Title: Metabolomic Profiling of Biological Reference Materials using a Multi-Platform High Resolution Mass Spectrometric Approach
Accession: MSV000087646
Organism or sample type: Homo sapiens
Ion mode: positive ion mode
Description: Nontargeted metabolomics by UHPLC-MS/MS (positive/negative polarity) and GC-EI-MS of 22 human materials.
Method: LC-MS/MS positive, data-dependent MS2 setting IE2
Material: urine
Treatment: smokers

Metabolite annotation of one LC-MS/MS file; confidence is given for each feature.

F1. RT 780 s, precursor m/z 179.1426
57.034 4 C3H5O+ (loss of C9H14)
67.054 4 C5H7+ (loss of C7H12O)
69.070 2 C5H9+ (loss of C7H10O)
79.054 5 C6H7+ (loss of C6H12O)
81.070 11 C6H9+ (loss of C6H10O)
83.049 3 C5H7O+ (loss of C7H12)
91.054 3 C7H7+ (loss of C5H12O)
92.081 2
93.070 8 C7H9+ (loss of C5H10O)
95.085 16 C7H11+ (loss of C5H8O)
97.065 2 C6H9O+ (loss of C6H10)
105.070 8 C8H9+ (loss of C4H10O)
107.085 6 C8H11+ (loss of C4H8O)
109.101 5 C8H13+ (loss of C4H6O)
119.085 16 C9H11+ (loss of C3H8O)
121.101 7 C9H13+ (loss of C3H6O)
123.080 3 C8H11O+ (loss of C4H8)
123.117 2 C9H15+ (loss of C3H4O)
133.101 16 C10H13+ (loss of C2H6O)
135.117 17 C10H15+ (loss of C2H4O)
137.096 3 C9H13O+ (loss of C3H6)
137.132 5 C10H17+ (loss of C2H2O)
151.111 2 C10H15O+ (loss of C2H4)
155.974 3
161.132 43 C12H17+ (loss of H2O)
179.143 100 precursor
Annotation: The ion is C12H19O+.

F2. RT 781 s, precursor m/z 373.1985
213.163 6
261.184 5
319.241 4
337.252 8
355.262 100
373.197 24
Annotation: Unassigned.

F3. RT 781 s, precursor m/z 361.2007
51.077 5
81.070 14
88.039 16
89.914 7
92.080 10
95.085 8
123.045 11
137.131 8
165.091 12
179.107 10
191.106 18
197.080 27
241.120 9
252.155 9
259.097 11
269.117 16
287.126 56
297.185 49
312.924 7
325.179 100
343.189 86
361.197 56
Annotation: Unknown.

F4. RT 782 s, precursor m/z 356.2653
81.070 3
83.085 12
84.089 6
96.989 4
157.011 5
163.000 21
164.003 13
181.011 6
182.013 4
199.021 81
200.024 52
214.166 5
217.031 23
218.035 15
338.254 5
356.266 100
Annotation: No annotation.

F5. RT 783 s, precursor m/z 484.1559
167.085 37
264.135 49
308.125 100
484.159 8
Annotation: No confident match or formula.

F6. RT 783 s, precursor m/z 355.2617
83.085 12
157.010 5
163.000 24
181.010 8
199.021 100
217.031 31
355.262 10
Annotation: Unassigned.

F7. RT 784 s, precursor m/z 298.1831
67.054 19 C5H7+
69.070 9 C5H9+
79.054 25 C6H7+
81.070 24 C6H9+
85.011 7 C4H5S+
91.054 12 C7H7+
92.081 11
93.070 21 C7H9+
95.085 28 C7H11+
97.011 12 C5H5S+
105.070 19 C8H9+ (loss of C8H19NO2S)
107.085 17 C8H11+ (loss of C8H17NO2S)
109.101 22 C8H13+ (loss of C8H15NO2S)
115.058 33 C6H11S+ (loss of C10H17NO2)
119.085 32 C9H11+ (loss of C7H17NO2S)
121.101 26 C9H13+ (loss of C7H15NO2S)
129.073 9 C7H13S+ (loss of C9H15NO2)
131.085 10 C10H11+ (loss of C6H17NO2S)
133.101 27 C10H13+ (loss of C6H15NO2S)
147.117 11 C11H15+ (loss of C5H13NO2S)
159.117 13 C12H15+ (loss of C4H13NO2S)
161.132 100 C12H17+ (loss of C4H11NO2S)
175.148 9 C13H19+ (loss of C3H9NO2S)
187.148 14 C14H19+ (loss of C2H9NO2S)
203.143 7 C14H19O+ (loss of C2H9NOS)
221.135 18 C14H21S+ (loss of C2H7NO2)
281.157 44 C16H25O2S+ (loss of NH3)
298.182 7 precursor
Annotation: Best ion formula, uncertain: C16H28NO2S+. Another ion of the same compound would help confirm this.

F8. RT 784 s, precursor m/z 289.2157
81.070 4 C6H9+
83.049 3 C5H7O+
86.096 6
92.083 2
95.085 3 C7H11+ (loss of C12H18O2)
97.065 22 C6H9O+ (loss of C13H20O)
109.065 14 C7H9O+ (loss of C12H20O)
109.101 4 C8H13+ (loss of C11H16O2)
123.080 2 C8H11O+ (loss of C11H18O)
130.065 11
132.102 3
135.116 3 C10H15+ (loss of C9H14O2)
139.866 2
147.116 2 C11H15+ (loss of C8H14O2)
151.075 3 C9H11O2+ (loss of C10H18)
171.116 3 C13H15+ (loss of C6H14O2)
173.133 2 C13H17+ (loss of C6H12O2)
175.111 2 C12H15O+ (loss of C7H14O)
175.147 3
189.164 3 C14H21+ (loss of C5H8O2)
211.147 3 C16H19+ (loss of C3H10O2)
243.173 4
248.123 3
253.194 11 C19H25+ (loss of 2 H2O)
271.169 4
271.205 13 C19H27O+ (loss of H2O)
289.215 100 precursor
Annotation: The ion is best explained as C19H29O2+.

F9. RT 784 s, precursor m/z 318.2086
76.021 8 C2H6NS+
77.005 62 C2H5OS+
81.070 5 C6H9+
85.028 14 C4H5O2+
86.032 5
94.032 100 C2H8NOS+
95.085 5 C7H11+
109.101 5 C8H13+
159.116 5 C12H15+ (loss of C4H17NO3S)
165.163 9 C12H21+ (loss of C4H11NO3S)
201.054 98
259.180 7
318.210 13 precursor
Annotation: The ion is C16H32NO3S+.

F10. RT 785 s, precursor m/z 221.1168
55.018 12 C3H3O+ (loss of C10H14O2)
67.054 7 C5H7+ (loss of C8H10O3)
81.070 13 C6H9+ (loss of C7H8O3)
93.070 14 C7H9+ (loss of C6H8O3)
95.085 11 C7H11+ (loss of C6H6O3)
105.070 14 C8H9+ (loss of C5H8O3)
107.085 10 C8H11+ (loss of C5H6O3)
109.064 7 C7H9O+ (loss of C6H8O2)
119.085 20 C9H11+ (loss of C4H6O3)
121.101 15 C9H13+ (loss of C4H4O3)
129.070 15 C10H9+ (loss of C3H8O3)
131.086 11 C10H11+ (loss of C3H6O3)
133.101 23 C10H13+ (loss of C3H4O3)
147.080 12 C10H11O+ (loss of C3H6O2)
147.116 19 C11H15+ (loss of C2H2O3)
157.101 27 C12H13+ (loss of CH2O2 + H2O)
159.117 12 C12H15+ (loss of CH2O3)
161.096 32 C11H13O+ (loss of C2H4O2)
161.132 54
175.111 51 C12H15O+ (loss of CH2O2)
175.147 19
185.096 26 C13H13O+ (loss of 2 H2O)
185.132 10
193.159 15
203.106 30 C13H15O2+ (loss of H2O)
203.143 39
203.179 7
221.117 100 precursor
Annotation: The ion is C13H17O3+.

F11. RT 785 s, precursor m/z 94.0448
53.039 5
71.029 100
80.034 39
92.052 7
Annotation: Unknown.

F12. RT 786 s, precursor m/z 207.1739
55.054 3 C4H7+ (loss of C10H16O)
57.034 3 C3H5O+ (loss of C11H18)
57.070 3 C4H9+ (loss of C10H14O)
67.054 6 C5H7+ (loss of C9H16O)
71.049 3 C4H7O+ (loss of C10H16)
81.070 8 C6H9+ (loss of C8H14O)
85.065 6 C5H9O+ (loss of C9H14)
91.054 3 C7H7+ (loss of C7H16O)
93.070 6 C7H9+ (loss of C7H14O)
95.085 11 C7H11+ (loss of C7H12O)
105.070 5 C8H9+ (loss of C6H14O)
107.085 8 C8H11+ (loss of C6H12O)
109.101 11 C8H13+ (loss of C6H10O)
119.085 10 C9H11+ (loss of C5H12O)
121.101 6 C9H13+ (loss of C5H10O)
123.117 9 C9H15+ (loss of C5H8O)
133.101 17 C10H13+ (loss of C4H10O)
135.117 5 C10H15+ (loss of C4H8O)
137.096 3 C9H13O+ (loss of C5H10)
147.117 12 C11H15+ (loss of C3H8O)
149.132 6 C11H17+ (loss of C3H6O)
161.132 7 C12H17+ (loss of C2H6O)
163.148 8 C12H19+ (loss of C2H4O)
165.054 7
189.163 61 C14H21+ (loss of H2O)
207.174 100 precursor
Annotation: The ion is C14H23O+.
